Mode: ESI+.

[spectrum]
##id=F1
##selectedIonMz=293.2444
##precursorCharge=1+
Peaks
105.071; 1278 "C8H9+ (C6H24N2O4 lost)" / 140.108; 927 "C8H14NO+ (C6H19NO3 lost)" / 143.130; 927 / 158.116; 1153 "C8H16NO2+ (C6H17NO2 lost)" / 158.963; 2080
160.134; 9999 "C8H18NO2+ (C6H15NO2 lost)" / 161.133; 2055 "C12H17+ (C2H16N2O4 lost)" / 226.954; 1078 / 228.158; 1428 / 273.210; 1053
283.329; 952 / 291.181; 1178 / 291.232; 1454 / 293.242; 7719 "C14H33N2O4+ precursor"
[M+H]+ of C14H32N2O4: Edetol, CC(O)CN(CCN(CC(C)O)CC(C)O)CC(C)O, or an isomer much like it. (p = 0.93). Retention 558 s.
Structure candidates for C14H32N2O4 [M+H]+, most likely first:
  Edetol, CC(O)CN(CCN(CC(C)O)CC(C)O)CC(C)O 43%
  OCCCN(CCCO)CCN(CCCO)CCCO 16%
  not listed 41%

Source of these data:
Organism or sample type: Homo sapiens
Acquired on: maXis
Clinical group: healthy
Material: skin swab
Method: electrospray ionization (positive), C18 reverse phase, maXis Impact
Extract: ethanol-water (1:1)
Study: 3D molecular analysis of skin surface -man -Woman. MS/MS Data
